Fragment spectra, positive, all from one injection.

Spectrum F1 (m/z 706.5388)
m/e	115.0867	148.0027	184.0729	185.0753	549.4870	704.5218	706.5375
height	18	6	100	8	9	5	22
assignment	-	-	C5H15NO4P+	-	C35H65O4+	-	C38H77NO8P+ precursor
Call: Lipid: PC 30:0 (C38H76NO8P, [M+H]+). Only the total of carbons and double bonds is known. tR 1485 s.

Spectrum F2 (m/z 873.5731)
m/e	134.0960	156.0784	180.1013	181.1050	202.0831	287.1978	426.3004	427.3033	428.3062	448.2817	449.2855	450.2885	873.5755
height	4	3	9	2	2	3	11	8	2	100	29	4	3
assignment	-	-	C10H14NO2+	-	-	-	-	-	-	-	-	-	C54H78N2NaO6+ precursor
Call: Composition C54H78N2NaO6+; not identified further. Confidence 0.94. tR 836 s.

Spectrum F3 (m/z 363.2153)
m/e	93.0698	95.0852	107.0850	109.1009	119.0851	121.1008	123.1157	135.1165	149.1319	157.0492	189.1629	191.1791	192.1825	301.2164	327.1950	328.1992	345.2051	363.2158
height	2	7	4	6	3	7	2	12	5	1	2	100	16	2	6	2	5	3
assignment	-	C7H11+	-	C8H13+	-	-	-	-	C11H17+	-	-	-	-	-	C21H27O3+	-	C21H29O4+	C21H31O5+ precursor
Call: Ion C21H31O5+, likely [M+H]+ of C21H30O5; structure open. Confidence 0.94. tR 679 s.

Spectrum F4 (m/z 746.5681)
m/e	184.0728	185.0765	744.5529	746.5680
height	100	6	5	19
assignment	C5H15NO4P+	-	-	C41H81NO8P+ precursor
Call: Ion C41H81NO8P+, likely [M+H]+ of C41H80NO8P; structure open. Class: Glycerophospholipids. Confidence 0.91. tR 990 s.

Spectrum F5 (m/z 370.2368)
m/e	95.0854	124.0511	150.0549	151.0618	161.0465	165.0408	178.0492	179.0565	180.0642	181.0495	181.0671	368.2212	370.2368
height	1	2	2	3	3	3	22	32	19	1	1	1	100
assignment	-	-	C8H8NO2+	-	-	-	C9H8NO3+	-	C9H10NO3+	-	-	-	C23H32NO3+ precursor
Call: Ion C23H32NO3+, likely [M+H]+ of C23H31NO3; structure open. Class: Benzoxazoles. Confidence 0.98. tR 827 s.

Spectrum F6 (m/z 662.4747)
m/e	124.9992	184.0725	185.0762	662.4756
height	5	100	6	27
assignment	C2H6O4P+	C5H15NO4P+	-	C35H69NO8P+ precursor
Call: Ion C35H69NO8P+, likely [M+H]+ of C35H68NO8P; structure open. Class: Glycerophospholipids. Confidence 1.00. tR 846 s.

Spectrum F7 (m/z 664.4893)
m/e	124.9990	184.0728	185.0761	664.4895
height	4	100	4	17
assignment	C2H6O4P+	C5H15NO4P+	-	C35H71NO8P+ precursor
Call: Ion C35H71NO8P+, likely [M+H]+ of C35H70NO8P; structure open. Class: Glycerophospholipids. Confidence 1.00. tR 814 s.

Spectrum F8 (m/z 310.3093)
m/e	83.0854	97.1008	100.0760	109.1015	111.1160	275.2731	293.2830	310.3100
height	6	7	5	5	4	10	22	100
assignment	C6H11+	C7H13+	C5H10NO+	C8H13+	C8H15+	C20H35+	C20H37O+	C20H40NO+ precursor
Call: Ion C20H40NO+, likely [M+H]+ of C20H39NO; structure open. Confidence 0.90. tR 931 s.

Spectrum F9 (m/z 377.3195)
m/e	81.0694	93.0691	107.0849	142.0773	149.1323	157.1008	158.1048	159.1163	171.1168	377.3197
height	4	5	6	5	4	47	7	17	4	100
assignment	C6H9+	C7H9+	C8H11+	-	C11H17+	C12H13+	-	C12H15+	C13H15+	C28H41+ precursor
Call: Composition C28H41+; not identified further. Confidence 0.92. tR 965 s.

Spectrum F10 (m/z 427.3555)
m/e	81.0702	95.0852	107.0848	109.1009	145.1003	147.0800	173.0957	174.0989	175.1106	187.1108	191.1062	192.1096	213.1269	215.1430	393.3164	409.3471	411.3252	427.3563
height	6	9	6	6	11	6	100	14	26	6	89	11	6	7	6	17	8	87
assignment	C6H9+	C7H11+	C8H11+	C8H13+	C11H13+	C10H11O+	C12H13O+	-	C12H15O+	C13H15O+	C12H15O2+	-	C15H17O+	C15H19O+	C28H41O+	C29H45O+	C28H43O2+	C29H47O2+ precursor
Call: Ion C29H47O2+, likely [M+H]+ of C29H46O2; structure open. Class: Steroids and steroid derivatives. Confidence 0.96. tR 972 s.
Structure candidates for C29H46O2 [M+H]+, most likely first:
  31% CCC(CCC(C)C1CCC2C3=C(CCC21C)C1(C)CCC(O)CC1=CC3=O)C(C)C
  69% other

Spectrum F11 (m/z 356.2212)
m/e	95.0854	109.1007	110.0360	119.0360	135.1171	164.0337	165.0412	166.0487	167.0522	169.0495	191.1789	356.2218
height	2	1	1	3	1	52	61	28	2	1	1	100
assignment	-	-	-	-	-	C8H6NO3+	-	C8H8NO3+	-	-	-	C22H30NO3+ precursor
Call: Composition C22H30NO3+; not identified further. Class: Benzoxazoles. Confidence 0.99. tR 731 s.

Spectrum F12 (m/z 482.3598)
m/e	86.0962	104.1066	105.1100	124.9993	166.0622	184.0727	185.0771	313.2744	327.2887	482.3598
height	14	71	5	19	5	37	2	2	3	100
assignment	C5H12N+	C5H14NO+	-	C2H6O4P+	C5H13NO3P+	C5H15NO4P+	-	-	-	C24H53NO6P+ precursor
Call: LPC O-16:0, C24H52NO6P, [M+H]+ (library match). The spectrum gives chain length, not branching or attachment site. (ether lysophosphatidylcholine). tR 610 s.

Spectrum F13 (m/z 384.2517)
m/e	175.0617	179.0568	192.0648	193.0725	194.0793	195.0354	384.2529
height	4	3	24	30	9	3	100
assignment	-	-	C10H10NO3+	-	-	-	C24H34NO3+ precursor
Call: Ion C24H34NO3+, likely [M+H]+ of C24H33NO3; structure open. Confidence 0.91. tR 852 s.

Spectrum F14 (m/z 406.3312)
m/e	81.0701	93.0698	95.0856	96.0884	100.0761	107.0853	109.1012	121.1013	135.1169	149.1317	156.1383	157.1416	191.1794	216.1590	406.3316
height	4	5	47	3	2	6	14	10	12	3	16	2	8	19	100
assignment	C6H9+	C7H9+	C7H11+	-	C5H10NO+	C8H11+	C8H13+	-	-	C11H17+	C9H18NO+	-	-	C11H22NO3+	C25H44NO3+ precursor
Call: Composition C25H44NO3+; not identified further. Confidence 1.00. tR 567 s.

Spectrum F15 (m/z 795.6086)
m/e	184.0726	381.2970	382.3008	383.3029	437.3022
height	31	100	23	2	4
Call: Unassigned. tR 929 s.

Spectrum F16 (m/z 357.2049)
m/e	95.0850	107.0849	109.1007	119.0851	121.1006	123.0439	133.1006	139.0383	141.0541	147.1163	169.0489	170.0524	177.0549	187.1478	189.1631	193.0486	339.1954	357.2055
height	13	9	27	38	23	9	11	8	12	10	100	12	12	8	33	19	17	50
assignment	-	C8H11+	C8H13+	C9H11+	-	C7H7O2+	C10H13+	C7H7O3+	C7H9O3+	C11H15+	C8H9O4+	-	C10H9O3+	C14H19+	C14H21+	C10H9O4+	C22H27O3+	C22H29O4+ precursor
Call: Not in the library, but it fragments like a known compound (COC1=CC(=O)C2=C(CC3(C)C(C)CCC4C(C)(C)CCCC43O2)C1=O) offset by -2.0157 = -H2. (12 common, 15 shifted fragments) Likely C22H28O4, observed as [M+H]+. Probably two fewer hydrogens (one more ring or double bond); the site is not known. The scaffold is a hypothesis. tR 680 s.

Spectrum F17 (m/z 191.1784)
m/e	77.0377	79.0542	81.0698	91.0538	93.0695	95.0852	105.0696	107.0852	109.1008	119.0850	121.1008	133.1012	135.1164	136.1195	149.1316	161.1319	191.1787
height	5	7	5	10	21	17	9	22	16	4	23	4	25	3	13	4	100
assignment	C6H5+	C6H7+	C6H9+	C7H7+	C7H9+	C7H11+	C8H9+	C8H11+	C8H13+	C9H11+	-	C10H13+	-	-	C11H17+	C12H17+	-
Call: Composition C14H23+; not identified further. Confidence 1.00. tR 682 s.

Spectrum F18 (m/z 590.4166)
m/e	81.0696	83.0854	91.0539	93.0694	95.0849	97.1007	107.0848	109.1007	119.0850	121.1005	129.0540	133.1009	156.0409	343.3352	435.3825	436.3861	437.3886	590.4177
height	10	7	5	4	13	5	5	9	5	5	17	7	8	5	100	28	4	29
assignment	C6H9+	C6H11+	C7H7+	C7H9+	C7H11+	C7H13+	C8H11+	C8H13+	C9H11+	-	C6H9O3+	C10H13+	C3H11NO4P+	C25H43+	C28H51O3+	-	-	C31H61NO7P+ precursor
Call: Composition C31H61NO7P+; not identified further. Class: Glycerophospholipids. Confidence 0.96. tR 912 s.

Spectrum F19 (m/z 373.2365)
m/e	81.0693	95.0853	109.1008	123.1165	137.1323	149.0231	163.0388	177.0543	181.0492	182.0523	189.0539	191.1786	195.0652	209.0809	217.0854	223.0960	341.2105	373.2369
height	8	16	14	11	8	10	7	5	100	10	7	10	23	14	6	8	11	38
assignment	C6H9+	C7H11+	C8H13+	C9H15+	C10H17+	C8H5O3+	C9H7O3+	C10H9O3+	C9H9O4+	-	C11H9O3+	-	C10H11O4+	C11H13O4+	C13H13O3+	C12H15O4+	C22H29O3+	C23H33O4+ precursor
Call: Ion C23H33O4+, likely [M+H]+ of C23H32O4; structure open. Confidence 0.96. tR 804 s.

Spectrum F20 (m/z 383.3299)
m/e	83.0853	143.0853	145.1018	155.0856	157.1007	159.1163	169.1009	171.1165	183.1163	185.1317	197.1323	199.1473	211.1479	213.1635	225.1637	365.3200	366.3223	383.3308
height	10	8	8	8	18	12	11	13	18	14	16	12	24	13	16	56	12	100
assignment	C6H11+	C11H11+	C11H13+	C12H11+	C12H13+	C12H15+	C13H13+	C13H15+	C14H15+	C14H17+	C15H17+	C15H19+	C16H19+	C16H21+	C17H21+	C27H41+	-	C27H43O+ precursor
Call: Composition C27H43O+; not identified further. Class: Steroids and steroid derivatives. Confidence 1.00. tR 962 s.
Structure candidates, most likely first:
  8% CC(C)CCCC(C)C1CC=C2C3=C(CCC21C)C1(C)CCC(O)CC1=CC3 as [M+H]+
  6% CC(C)CCCC(C)C1CCC2C3C(O)C=C4CC(O)CCC4(C)C3CC(O)C12C as [M+H-2H2O]+
  86% other

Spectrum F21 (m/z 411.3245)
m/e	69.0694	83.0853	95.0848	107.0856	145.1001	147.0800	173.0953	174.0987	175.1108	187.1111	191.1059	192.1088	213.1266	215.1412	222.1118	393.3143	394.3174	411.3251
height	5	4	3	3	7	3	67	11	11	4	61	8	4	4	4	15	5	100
assignment	C5H9+	C6H11+	-	C8H11+	C11H13+	C10H11O+	C12H13O+	-	C12H15O+	C13H15O+	C12H15O2+	-	C15H17O+	C15H19O+	-	C28H41O+	-	C28H43O2+ precursor
Call: Composition C28H43O2+; not identified further. Class: Steroids and steroid derivatives. Confidence 1.00. tR 902 s.

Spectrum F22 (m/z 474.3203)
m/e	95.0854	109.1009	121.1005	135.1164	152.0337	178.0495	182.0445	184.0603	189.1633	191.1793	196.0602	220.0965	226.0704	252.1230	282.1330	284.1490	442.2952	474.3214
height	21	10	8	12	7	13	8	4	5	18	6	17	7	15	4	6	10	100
assignment	C7H11+	C8H13+	-	-	C7H6NO3+	C9H8NO3+	C8H8NO4+	C8H10NO4+	C14H21+	-	C9H10NO4+	C12H14NO3+	C10H12NO5+	C13H18NO4+	C14H20NO5+	C14H22NO5+	C27H40NO4+	C28H44NO5+ precursor
Call: Ion C28H44NO5+, likely [M+H]+ of C28H43NO5; structure open. Class: Prenol lipids. Confidence 0.94. tR 1039 s.

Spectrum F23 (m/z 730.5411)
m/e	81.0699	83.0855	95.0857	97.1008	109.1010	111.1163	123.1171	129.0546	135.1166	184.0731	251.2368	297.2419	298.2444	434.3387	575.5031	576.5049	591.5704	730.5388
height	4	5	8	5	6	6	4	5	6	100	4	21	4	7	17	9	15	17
assignment	C6H9+	C6H11+	C7H11+	C7H13+	C8H13+	C8H15+	C9H15+	C6H9O3+	-	C5H15NO4P+	C17H31O+	C18H33O3+	-	C23H49NO4P+	C37H67O4+	-	C39H75O3+	C40H77NO8P+ precursor
Call: Lipid: PC 32:2 (C40H76NO8P, [M+H]+). tR 1485 s.

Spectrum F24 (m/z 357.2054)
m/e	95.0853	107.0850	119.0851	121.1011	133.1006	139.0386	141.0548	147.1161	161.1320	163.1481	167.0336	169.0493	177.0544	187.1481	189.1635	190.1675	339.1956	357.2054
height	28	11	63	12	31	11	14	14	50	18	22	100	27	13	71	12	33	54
assignment	-	C8H11+	C9H11+	-	C10H13+	C7H7O3+	C7H9O3+	C11H15+	C12H17+	C12H19+	C8H7O4+	C8H9O4+	C10H9O3+	C14H19+	C14H21+	-	C22H27O3+	C22H29O4+ precursor
Call: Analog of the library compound (COC1=CC(=O)C2=C(CC3(C)C(C)CCC4C(C)(C)CCCC43O2)C1=O); mass difference -2.0157, -H2. 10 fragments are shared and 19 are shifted. That gives C22H28O4 ([M+H]+). Most simply two fewer hydrogens (one more ring or double bond), position undetermined. The scaffold is a hypothesis. tR 611 s.

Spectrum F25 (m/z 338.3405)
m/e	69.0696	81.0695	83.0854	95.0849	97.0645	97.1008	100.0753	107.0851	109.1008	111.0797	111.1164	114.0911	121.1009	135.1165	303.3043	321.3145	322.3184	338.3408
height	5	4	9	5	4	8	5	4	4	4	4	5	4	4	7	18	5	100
assignment	C5H9+	C6H9+	C6H11+	C7H11+	C6H9O+	C7H13+	C5H10NO+	C8H11+	C8H13+	C7H11O+	C8H15+	C6H12NO+	-	-	C22H39+	C22H41O+	-	C22H44NO+ precursor
Call: Ion C22H44NO+, likely [M+H]+ of C22H43NO; structure open. Class: Fatty Acyls. Confidence 0.98. tR 1006 s.

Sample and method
Organism or sample type: Spongia (sponge)
Extract: dichloromethane-methanol (1:1)
Material: frozen sponge tissue
Setting: Solomon Islands
Method: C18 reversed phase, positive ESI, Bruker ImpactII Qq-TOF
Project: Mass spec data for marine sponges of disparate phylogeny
